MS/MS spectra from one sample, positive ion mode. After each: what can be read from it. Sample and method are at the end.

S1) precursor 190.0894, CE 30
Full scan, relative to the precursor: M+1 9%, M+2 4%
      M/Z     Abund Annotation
  58.9958     18.96  C2H3S+
  67.0550      6.12   C5H7+
  69.0706     36.62   C5H9+
  72.0815     10.61 C4H10N+
  76.0222      8.52 C2H6NS+
  86.0969     97.61 C5H12N+
  86.9904     12.82 C3H3OS+
  87.1002      6.77
 101.0423    100.00 C5H9S+ loss of C3H7NO2
 105.0007     13.06 C3H5O2S+ loss of C5H11N
 118.0864      6.05 C5H12NO2+ loss of C3H4S
 132.1018     10.14 C6H14NO2+ loss of C2H2S
 144.0840     24.21 C7H14NS+ loss of CH2O2
 144.1292      6.15
 156.0680      6.23
 173.0629     67.68 C8H13O2S+ loss of NH3
 174.0664      6.38
 190.0894     69.04 precursor
-> Likely formula C8H15NO2S ([M+H]+, ion C8H16NO2S+). Class: Carboxylic acids and derivatives. tR 3.6 min.
Chance of each structure for C8H15NO2S [M+H]+: 10% 2-(2-methylpropyl)-1,3-thiazolidine-4-carboxylic acid, CC(C)CC1NC(C(=O)O)CS1; 10% 2-butan-2-yl-1,3-thiazolidine-4-carboxylic acid, CCC(C)C1NC(C(=O)O)CS1; 7% 2-butyl-1,3-thiazolidine-4-carboxylic acid, CCCCC1NC(C(=O)O)CS1; 4% 2-(tert-butyl)-1,3-thiazolane-4-carboxylic acid, CC(C)(C)C1NC(C(=O)O)CS1; 3% 2,2-diethyl-1,3-thiazolidine-4-carboxylic acid, CCC1(CC)NC(C(=O)O)CS1; 66% none of these

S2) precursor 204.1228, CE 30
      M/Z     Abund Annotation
  70.0659      6.43  C4H8N+
  86.0969     21.61 C5H12N+
  88.0398      5.71 C3H6NO2+
  98.0968      6.94 C6H12N+
 100.0760     13.75 C5H10NO+
 102.0553      5.71 C4H8NO2+
 104.0532     13.29
 112.0759     10.58 C6H10NO+ loss of C3H8O3
 120.0445     13.88 C7H6NO+ loss of C2H12O3
 132.1018     11.03 C6H14NO2+ loss of C3H4O2
 144.1020      5.96 C7H14NO2+ loss of C2H4O2
 146.0274      8.04
 158.0635      8.04
 158.1174    100.00 C8H16NO2+ loss of CH2O2
 159.1209      9.89
 160.0973     10.69 C7H14NO3+ loss of C2H4O
 186.0582     13.44
 202.1799     20.35
-> Composition C9H18NO4+; not identified further. Class: Carboxylic acids and derivatives. tR 3.6 min.

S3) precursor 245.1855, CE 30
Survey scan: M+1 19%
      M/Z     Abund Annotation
  69.0706      2.11
  70.0658     21.29  C4H8N+
  86.0969    100.00 C5H12N+
  87.1002      5.85
 120.0808     13.98 C8H10N+
 132.1018      4.21 C6H14NO2+
 142.1225      2.46
 154.0735      2.70
 181.0968     18.44
 199.1796      2.57
 217.1332      4.21
-> Likely formula C12H24N2O3 ([M+H]+, ion C12H25N2O3+). Class: Carboxylic acids and derivatives. tR 3.5 min.
Chance of each structure for C12H24N2O3 [M+H]+: 30% Leucylleucine, CC(C)CC(N)C(=O)NC(CC(C)C)C(=O)O; 5% H-Leu-Ile-OH, CCC(C)C(NC(=O)C(N)CC(C)C)C(=O)O; 3% Isoleucylisoleucine, CCC(C)C(N)C(=O)NC(C(=O)O)C(C)CC; 3% H-Ile-Leu-OH, CCC(C)C(N)C(=O)NC(CC(C)C)C(=O)O; 59% none of these

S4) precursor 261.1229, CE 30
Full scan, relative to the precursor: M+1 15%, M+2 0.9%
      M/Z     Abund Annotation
  70.0658    100.00 C4H8N+ pyrrolinium (proline/pyrrolidine immonium)
  71.0691      4.82
  98.0604      7.05 C5H8NO+
 107.0493     23.27 C7H7O+ hydroxybenzyl
 136.0755     84.38 C8H10NO+ tyrosine immonium
 137.0788      6.85
 147.0438      5.99 C9H7O2+
 154.0734      4.64
 155.0813     20.89 C7H11N2O2+ from *C1N=C(O)C2CCCN2C1=O
 188.1067      2.54 C12H14NO+ loss of C2H3NO2
 233.1280     14.14 C13H17N2O2+ loss of CO
 261.1228     87.16 precursor
-> Putatively cyclo(tyrosyl-prolyl) (C14H16N2O3, [M+H]+): O=C1C(Cc2ccc(O)cc2)N=C(O)C2CCCN12 Stereochemistry is not determined. Compound class: Organic acids and derivatives > Carboxylic acids and derivatives. tR 3.3 min.

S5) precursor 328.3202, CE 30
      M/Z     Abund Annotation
  70.0658     12.66  C4H8N+
  72.0815     41.75 C4H10N+
  86.0969     52.49 C5H12N+
 116.0707    100.00 C5H10NO2+
 131.9935     12.06
 150.0767     12.94
 152.0704     14.10
 152.0923     21.26
 162.0855     27.95
 164.0284     12.15
 164.0923     39.82
 165.0957     20.54
 177.9988     26.37
 183.0914     11.96
 185.1646     49.07
 280.2995     16.80 C19H38N+ loss of CH4O2
 310.3098     84.57 C20H40NO+ loss of H2O
 311.3132     17.58
-> Likely formula C20H41NO2 ([M+H]+, ion C20H42NO2+). tR 3.7 min.

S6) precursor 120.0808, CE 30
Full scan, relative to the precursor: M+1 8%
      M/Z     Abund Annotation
  58.0659      0.65
  72.0815      2.03
  91.0548      1.41 C7H7+ loss of CH3N
  93.0703      4.78 C7H9+ loss of HCN
 103.0545     13.61 C8H7+ loss of NH3
 103.1135      0.51
 104.0578      1.13
 118.0651      0.67
 118.0864      0.70
 118.1228      0.54
 120.0809    100.00 precursor
-> Composition C8H10N+; not identified further. Possibly formed in the source. tR 3.0 min.

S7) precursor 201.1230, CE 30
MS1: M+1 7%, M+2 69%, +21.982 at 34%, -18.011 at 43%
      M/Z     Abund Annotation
  60.0452     15.80 C2H6NO+
  70.0658     58.50  C4H8N+
  72.0815     18.10 C4H10N+
  86.0969     47.51 C5H12N+
 123.0791     37.79
 125.0709     62.30 C6H9N2O+ loss of C3H8O2
 153.1020    100.00 C8H13N2O+ loss of CH4O2
 154.1053     19.26
 155.0812     30.27 C7H11N2O2+ loss of C2H6O
 155.1176     17.81 C8H15N2O+ loss of CH2O2
 173.1282     36.87 C8H17N2O2+ loss of CO
 181.0968     54.10
 182.1003     12.93
 183.0761     36.62
 183.1124     13.43 C9H15N2O2+ loss of H2O
 199.0870      9.12
 199.1074     88.82
 201.1228     36.01 precursor
-> Likely formula C9H16N2O3 ([M+H]+, ion C9H17N2O3+). tR 2.8 min.

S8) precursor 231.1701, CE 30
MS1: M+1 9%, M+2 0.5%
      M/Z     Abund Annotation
  70.0659      7.46  C4H8N+
  72.0815     43.19 C4H10N+
  83.0609      2.32
  86.0969    100.00 C5H12N+
  87.1003      6.58
 116.0708     41.04 C5H10NO2+
 117.0741      3.81
 118.0863      2.32
 123.0792      2.73
 132.1018      3.50
 212.1112      2.07
 229.1543      4.50
 231.1699      2.38 precursor
-> Likely formula C11H22N2O3 ([M+H]+, ion C11H23N2O3+). Class: Carboxylic acids and derivatives. tR 3.8 min.

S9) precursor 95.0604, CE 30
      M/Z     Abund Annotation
  55.0551      0.66 C4H7+ loss of CN2
  67.0550      2.28
  68.0502     12.59 C4H6N+ loss of HCN
  76.0949      1.13
  81.0579      0.72
  91.0547      0.53
  93.0703      0.80
  95.0608    100.00 precursor
-> Likely formula C5H6N2 ([M+H]+, ion C5H7N2+). tR 2.7 min.
Chance of each structure for C5H6N2 [M+H]+: 20% 2-methylpyrazine, Cc1cnccn1; 80% none of these

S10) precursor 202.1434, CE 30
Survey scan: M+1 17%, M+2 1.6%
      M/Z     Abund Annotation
  70.0658      4.71  C4H8N+
  71.0498     17.48  C4H7O+
  72.0814      7.93 C4H10N+
  86.0969    100.00 C5H12N+
  87.1003      5.71
 123.0791      4.28
 130.0426      4.79
 131.0503      5.37
 132.1018     59.62 C6H14NO2+ loss of C4H6O
 133.1051      4.66
 148.0336      5.39
 154.1224      7.09 C9H16NO+ loss of CH4O2
 155.0813      5.86
 155.1176      4.28
 156.1381      8.93 C9H18NO+ loss of CH2O2
 173.1282      4.69
 186.0911      5.02
 200.1277      6.01
-> Likely formula C10H19NO3 ([M+H]+, ion C10H20NO3+). Class: Carboxylic acids and derivatives. tR 3.4 min.

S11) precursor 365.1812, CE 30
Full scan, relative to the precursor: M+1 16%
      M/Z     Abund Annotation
  57.0706      3.86
  70.0659     12.57  C4H8N+
  86.0969      3.15
 110.0715    100.00 C5H8N3+
 111.0748      3.55
 116.0708     30.35 C5H10NO2+
 154.0860      6.11 C8H12NO2+
 156.0766      3.37
 193.1333      8.86 C11H17N2O+
 194.1286      4.90 C10H16N3O+
 222.1234     91.55 C11H16N3O2+
 223.1270     10.27
 235.0862      7.51 C15H11N2O+
 250.1182     30.74 C12H16N3O3+
 268.1288     31.40 C12H18N3O4+ loss of C5H7NO
 269.1324      4.28
 347.0691      5.55
 365.1807      7.76 precursor
-> Likely formula C17H24N4O5 ([M+H]+, ion C17H25N4O5+). Class: Carboxylic acids and derivatives. tR 3.6 min.

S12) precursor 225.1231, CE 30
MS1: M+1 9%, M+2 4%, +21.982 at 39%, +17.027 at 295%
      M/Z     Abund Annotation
  70.0659     24.24  C4H8N+
  84.0449     39.38 C4H6NO+
  86.0969    100.00 C5H12N+
  87.1003      5.32
  92.0621     17.07  C7H8+•
 120.0390      4.74
 120.1116     25.90
 129.0658     10.03 C5H9N2O2+ loss of C6H8O
 132.1114     17.41
 141.0657      5.81 C6H9N2O2+ loss of C5H8O
 178.0989      8.92
 181.0969     27.59 C9H13N2O2+ loss of C2H4O
 181.1332      4.87 C10H17N2O+ loss of CO2
 197.1282     39.87 C10H17N2O2+ loss of CO
 206.0938     16.99
 207.0778      7.64
 209.0918     78.08 C10H13N2O3+ loss of CH4
 225.1230     16.27 precursor
-> Composition C11H17N2O3+; not identified further. tR 3.3 min.

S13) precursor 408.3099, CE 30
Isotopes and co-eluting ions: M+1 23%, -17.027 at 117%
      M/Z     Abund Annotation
  70.0659      5.46
  86.0969      8.34
 116.0707      2.77
 121.1012      2.66
 132.1019      8.64
 159.1165      2.55
 186.0218      3.01
 213.1227      2.72
 213.1635      4.98 C16H21+
 309.2573      2.51
 319.2418      8.78 C24H31+ loss of H11NO4
 337.2520     51.61 C24H33O+ loss of H9NO3
 338.2553     14.17
 355.2625    100.00 C24H35O2+ loss of 2 H2O + NH3
 356.2659     27.44
 373.2731     23.16 C24H37O3+ loss of H2O + NH3
 374.2764      6.54
 381.1868      5.74
-> Composition C24H42NO4+; not identified further. Class: Steroids and steroid derivatives. tR 3.6 min.

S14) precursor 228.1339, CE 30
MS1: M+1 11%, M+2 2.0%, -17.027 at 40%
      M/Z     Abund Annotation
  70.0658      4.91  C4H8N+
  92.0621      2.29
 116.0707      2.97
 125.0710      4.17 C6H9N2O+
 141.1020     10.36 C7H13N2O+ loss of C3H5NO2
 153.1020      2.48
 169.0970      7.23 C8H13N2O2+ loss of C2H5NO
 181.0969    100.00 C9H13N2O2+ loss of CH5NO
 181.1329      2.49
 182.1004      3.58
 183.1125      2.31
 209.0918      3.65
 211.1074     24.43 C10H15N2O3+ loss of NH3
 212.1111      2.69
-> Likely formula C10H14N2O3 ([M+NH4]+, ion C10H18N3O3+). Class: Carboxylic acids and derivatives. tR 3.2 min.

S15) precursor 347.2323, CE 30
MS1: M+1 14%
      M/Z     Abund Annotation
  60.0453      6.87 C2H6NO+
  72.0815      4.58 C4H10N+
  74.0971     18.18 C4H12N+
  85.0845      5.08
  86.0970     21.88 C5H12N+
 132.0751      4.66
 132.1019     14.47 C6H14NO2+
 146.0272      4.84
 150.0768      4.85
 154.0861      4.39 C8H12NO2+
 192.0652      7.07 C10H10NO3+
 218.0809      7.40 C12H12NO3+
 221.0919     13.92 C11H13N2O3+
 285.1956      4.46 C18H25N2O+ loss of C2H6O2
 328.1757      4.77
 330.2070      4.89 C20H28NO3+ loss of NH3
 345.2174      5.94
 347.2324    100.00 precursor
-> Ion formula probably C20H31N2O3+. tR 3.4 min.

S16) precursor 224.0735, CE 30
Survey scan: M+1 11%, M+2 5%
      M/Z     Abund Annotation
  58.9958      3.03
  76.0222      4.51 C2H6NS+
  86.0064      4.82 C3H4NS+
  86.9904      7.01 C3H3OS+
  88.0398     11.55 C3H6NO2+
  93.0703      3.37
 105.0008      5.04 C3H5O2S+
 105.0702      7.25   C8H9+
 120.0809    100.00 C8H10N+
 121.0842      8.99
 132.0806      3.75
 135.0262     12.61 C8H7S+ loss of C3H7NO2
 137.0418      3.53
 144.0807      4.28 C10H10N+ loss of CH4O2S
 166.0861      7.31 C9H12NO2+ loss of C2H2S
 178.0683     33.13 C10H12NS+ loss of CH2O2
 179.0719      3.46
 224.0736     68.99 precursor
-> Likely formula C11H13NO2S ([M+H]+, ion C11H14NO2S+). Class: Carboxylic acids and derivatives. tR 3.7 min.
Chance of each structure for C11H13NO2S [M+H]+: 40% 2-(4-methylphenyl)-1,3-thiazolidine-4-carboxylic acid, Cc1ccc(C2NC(C(=O)O)CS2)cc1; 5% 2-(2-methylphenyl)-1,3-thiazolidine-4-carboxylic acid, Cc1ccccc1C1NC(C(=O)O)CS1; 5% 2-(3-methylphenyl)-1,3-thiazolidine-4-carboxylic acid, Cc1cccc(C2NC(C(=O)O)CS2)c1; 50% none of these

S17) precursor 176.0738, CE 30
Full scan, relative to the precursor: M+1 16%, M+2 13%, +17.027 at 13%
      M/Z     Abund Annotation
  58.9958     10.18  C2H3S+
  72.0815    100.00 C4H10N+
  76.0222      9.92 C2H6NS+
  86.9904     18.77 C3H3OS+ loss of C4H11NO
  87.0268     50.98 C4H7S+ loss of C3H7NO2
 105.0007     20.70 C3H5O2S+ loss of C4H9N
 113.0421     10.58 C6H9S+ loss of CH5NO2
 120.0809     11.68
 128.1076     64.50 C7H14NO+ loss of OS
 129.0835     11.32
 130.0320     10.63 C5H8NOS+ loss of C2H6O
 130.0687     31.23 C6H12NS+ loss of CH2O2
 145.0646     28.12
 158.0816     17.96
 159.0473     89.26 C7H11O2S+ loss of NH3
 159.0939     21.19
 174.1486     14.27
 176.0738     45.19 precursor
-> Likely formula C7H13NO2S ([M+H]+, ion C7H14NO2S+). Class: Carboxylic acids and derivatives. tR 3.7 min.

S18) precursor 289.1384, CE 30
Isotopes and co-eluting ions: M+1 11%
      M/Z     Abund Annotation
  60.0452     36.25 C2H6NO+
  69.0706      4.63   C5H9+
  72.0815      4.24 C4H10N+
  86.0969     40.43 C5H12N+
  88.0398     12.55 C3H6NO2+
 106.0501    100.00 C3H8NO3+
 112.0759      5.67 C6H10NO+
 130.0650      4.39  C9H8N+
 132.0114      4.06
 156.1018     52.64 C8H14NO2+
 157.1052      5.39
 158.0544      4.92
 174.0216      4.51
 181.0969      7.24 C9H13N2O2+
 241.1000      8.09
 271.1284      7.90 C12H19N2O5+ loss of H2O
 287.1387      6.49
 289.1388      6.44 precursor
-> Likely formula C12H20N2O6 ([M+H]+, ion C12H21N2O6+). tR 3.6 min.

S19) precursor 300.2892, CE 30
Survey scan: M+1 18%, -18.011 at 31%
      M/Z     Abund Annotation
  56.0504     10.62  C3H6N+
  60.0452     17.40 C2H6NO+
  70.0659     29.35  C4H8N+
  86.0969     40.55 C5H12N+
 102.0917     81.74 C5H12NO+
 116.0708     20.76 C5H10NO2+
 123.1169     27.00  C9H15+
 130.0652     10.43
 139.0717     12.30
 184.0755     10.57
 202.1071     15.28
 252.2682     22.96 C17H34N+ loss of CH4O2
 261.1230     16.72
 264.2681     15.52 C18H34N+ loss of 2 H2O
 269.0374     21.59
 282.2787    100.00 C18H36NO+ loss of H2O
 283.2821     22.80
 284.2948     12.27
-> Composition C18H38NO2+; not identified further. tR 3.8 min.

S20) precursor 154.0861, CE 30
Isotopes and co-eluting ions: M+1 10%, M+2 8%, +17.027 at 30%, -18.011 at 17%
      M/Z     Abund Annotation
  70.0658     21.20 C4H8N+ loss of C4H4O2
  82.0657      6.35 C5H8N+ loss of C3H4O2
  84.0813     66.41 C5H10N+ loss of C3H2O2
  95.0608      8.42
  95.0860      4.47 C7H11+ loss of CHNO2
 109.1013     11.16
 114.0647     10.27
 124.0757      4.84 C7H10NO+ loss of CH2O
 126.0913    100.00 C7H12NO+ loss of CO
 127.0866     18.29
 127.0944      9.31
 127.1230     12.93
 132.0750     11.29
 135.0915      5.68
 136.0756      8.29 C8H10NO+ loss of H2O
 137.0708     20.39
 152.0705     38.28
 154.0860     65.04 precursor
-> Composition C8H12NO2+; not identified further. tR 3.6 min.

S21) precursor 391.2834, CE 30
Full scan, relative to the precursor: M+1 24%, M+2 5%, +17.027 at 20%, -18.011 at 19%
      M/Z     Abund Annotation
  86.0969      7.19
 145.1010     30.27 C11H13+
 146.0268     14.69
 149.1323     13.07 C11H17+
 199.1479      7.13 C15H19+
 213.1635      7.30 C16H21+
 215.1792     14.43 C16H23+
 245.1532      8.48 C16H21O2+
 259.1105      8.61
 309.2570    100.00 C23H33+ loss of CH6O4
 310.2603     29.10
 319.2414      8.35 C24H31+ loss of H8O4
 327.2676     14.44 C23H35O+ loss of CH2O2 + H2O
 337.2519     25.98 C24H33O+ loss of 3 H2O
 338.2552      7.09
 355.2624     62.35 C24H35O2+ loss of 2 H2O
 356.2657     18.14
 373.2729     10.08 C24H37O3+ loss of H2O
-> 12-Ketolithocholic acid, C24H38O4, [M+H]+, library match (level 2). SMILES CC(CCC(=O)O)C1CCC2C3CCC4CC(O)CCC4(C)C3CC(=O)C12C. Class: Lipids and lipid-like molecules > Steroids and steroid derivatives. tR 3.7 min.

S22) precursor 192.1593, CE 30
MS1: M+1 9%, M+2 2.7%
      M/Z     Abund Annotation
  59.0500      2.13
  69.0706      1.77
  72.0815      4.58 C4H10N+
  86.0970     15.20 C5H12N+
  87.1003      1.99
  88.1036      1.48
  98.0968      8.20 C6H12N+ loss of C3H10O3
 101.0423      2.87
 116.1072      4.88 C6H14NO+ loss of C3H8O2
 118.0864      3.26 C5H12NO2+ loss of C4H10O
 132.1019      5.34 C6H14NO2+ loss of C3H8O
 145.1327      1.71
 156.1382     13.35 C9H18NO+ loss of 2 H2O
 164.1070      2.63
 173.0631      1.75
 174.1487     56.88 C9H20NO2+ loss of H2O
 175.1522      6.03
 192.1593    100.00 precursor
-> Likely formula C9H21NO3 ([M+H]+, ion C9H22NO3+). tR 3.7 min.
Chance of each structure for C9H21NO3 [M+H]+: 12% Triisopropanolamine, CC(O)CN(CC(C)O)CC(C)O; 88% none of these

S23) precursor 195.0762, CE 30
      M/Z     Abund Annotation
  70.0659     32.28  C4H8N+
  72.0815     14.70
  89.0602      6.83
  90.0739      3.50
  98.0604      6.56 C5H8NO+ loss of C4H3NO2
 120.0115      8.49
 125.0710    100.00 C6H9N2O+ loss of C3H2O2
 126.0743      6.25
 127.0866      3.54
 136.0756      7.81 C8H10NO+ loss of CHNO2
 153.0657     40.53 C7H9N2O2+ loss of C2H2O
 155.0812      6.12
 167.1176      3.50
 175.1521      7.26
 193.0970      4.62
 193.1339      3.63
 193.1626     11.54
 195.0763     84.98 precursor
-> Composition C9H11N2O3+; not identified further. tR 3.0 min.
Chance of each structure for C9H12N2O4 [M+H-H2O]+: 41% O=C(O)CC1NC(=O)C2CCCN2C1=O; 59% none of these

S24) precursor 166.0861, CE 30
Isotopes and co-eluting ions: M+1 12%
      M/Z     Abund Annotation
 120.0809    100.00 C8H10N+ loss of CH2O2
 121.0842      8.75
 131.0491      3.33 C9H7O+ loss of H2O + NH3
 166.0861      7.78 precursor
-> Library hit: Phenylalanine; C9H11NO2; [M+H]+; OC(=O)C(N)Cc1ccccc1. Belongs to Organic acids and derivatives > Carboxylic acids and derivatives. tR 2.9 min.

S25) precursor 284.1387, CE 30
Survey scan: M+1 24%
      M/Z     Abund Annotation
  70.0658      3.45
 116.0708      6.59
 130.0651    100.00 C9H8N+ indolylmethyl (quinolinium)
 131.0684     10.25
 132.0807      6.32 C9H10N+ from *Cc1c[nH]c2ccccc12
 150.1187      4.87
 153.0658      2.77 C7H9N2O2+ from *C1NC(=O)C2CCCN2C1=O
 159.0916      2.02 C10H11N2+ tryptophan immonium
 170.0598      7.93 C11H8NO+
 267.0874      4.10
 267.1121      3.85
 282.2787      2.59
 284.1392      9.30 precursor
-> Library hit: cyclo(L-Trp-L-Pro); C16H17N3O2; [M+H]+; O=C1NC(Cc2c[nH]c3ccccc23)C(=O)N2CCCC12. Regioisomers cannot be ruled out by MS2. Compound class: Organic acids and derivatives / Carboxylic acids and derivatives. tR 3.8 min.

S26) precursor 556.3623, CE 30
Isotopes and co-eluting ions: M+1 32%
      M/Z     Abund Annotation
  86.0970      3.16
 120.0809     60.16 C8H10N+
 121.0842      3.81
 132.1016      2.14
 149.0597      2.64
 166.0861    100.00 C9H12NO2+
 167.0894     11.38
 538.5175      2.38
-> [M+H]+ of C33H49NO6: Phe-CA, CC(CCC(=O)NC(Cc1ccccc1)C(=O)O)C1CCC2C3C(O)CC4CC(O)CCC4(C)C3CC(O)C12C, or an isomer much like it. Class: Steroids and steroid derivatives. tR 3.6 min.

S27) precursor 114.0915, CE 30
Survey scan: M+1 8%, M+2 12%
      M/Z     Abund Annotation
  55.0551      2.02 C4H7+ loss of C2H5NO
  56.0503      1.60 C3H6N+ loss of C3H6O
  57.0528      1.47
  58.0660      2.66 C3H8N+ loss of C3H4O
  68.0502      3.13 C4H6N+ loss of C2H6O
  69.0706      3.67 C5H9+ loss of CH3NO
  70.0658     20.29 C4H8N+ loss of C2H4O
  72.0815     14.72 C4H10N+ loss of C2H2O
  79.0548      4.21 C6H7+ loss of H2O + NH3
  84.0813      1.93 C5H10N+ loss of CH2O
  85.0668      2.51
  86.0606      2.62 C4H8NO+ loss of C2H4
  95.0608      3.04
  96.0812     14.43 C6H10N+ loss of H2O
  97.0651      2.83 C6H9O+ loss of NH3
  98.0604      1.38 C5H8NO+ loss of CH4
 112.0759      3.31
 114.0915    100.00 precursor
-> Composition C6H12NO+; not identified further. Possibly formed in the source. tR 3.7 min.

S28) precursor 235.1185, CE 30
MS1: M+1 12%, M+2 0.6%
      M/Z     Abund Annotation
  70.0658      5.57 C4H8N+ pyrrolinium (proline/pyrrolidine immonium)
  82.0528      0.86
 110.0715     10.17 C5H8N3+ histidine immonium
 138.0661      1.89 C6H8N3O+ loss of C5H7NO
 162.1023      3.42 C9H12N3+ loss of C2H3NO2
 166.0610      4.76 C7H8N3O2+ loss of C4H7N
 207.1238      4.49 C10H15N4O+ loss of CO
 208.1273      0.53
 217.1082      1.42 C11H13N4O+ loss of H2O
 233.1036      0.51
 235.1186    100.00 precursor
-> Cyclo(his-pro), C11H14N4O2, [M+H]+, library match (level 2). SMILES C(c1cnc[nH]1)C1NC(=O)C2CCCN2C1=O No standard was run, so an isomer is possible. Compound class: Organic acids and derivatives / Carboxylic acids and derivatives. tR 3.0 min.

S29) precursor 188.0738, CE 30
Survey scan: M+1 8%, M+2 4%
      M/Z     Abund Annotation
  58.9958      5.65  C2H3S+
  72.0815      5.64 C4H10N+
  84.0813     50.15 C5H10N+
  85.0847      2.86
  86.0064      2.11 C3H4NS+
  86.0969     17.37 C5H12N+
  86.9904     13.20 C3H3OS+
 100.0219      2.32 C4H6NS+ loss of C4H8O2
 101.0423      3.14 C5H9S+ loss of C3H5NO2
 105.0007     21.62 C3H5O2S+ loss of C5H9N
 118.0864      3.29 C5H12NO2+ loss of C3H2S
 132.1018      7.03
 142.0684     37.33 C7H12NS+ loss of CH2O2
 142.1225      3.07
 143.0718      2.69
 156.0681      7.29
 170.0632      4.74 C8H12NOS+ loss of H2O
 188.0737    100.00 precursor
-> Likely formula C8H13NO2S ([M+H]+, ion C8H14NO2S+). Class: Carboxylic acids and derivatives. tR 3.8 min.

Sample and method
Sample origin: Mus musculus gut microbiota
Acquired on: Thermo Q Exactive Orbitrap
Dose: 4 g/L
Material: culture medium of fecal microbiota
Method: HILIC positive mode
Treatment: 13C-inulin
Time: 24 h
Sample: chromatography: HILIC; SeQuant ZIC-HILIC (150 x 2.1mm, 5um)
Project: Analysis of metabolites in gut microbioal culture media and microbial cells
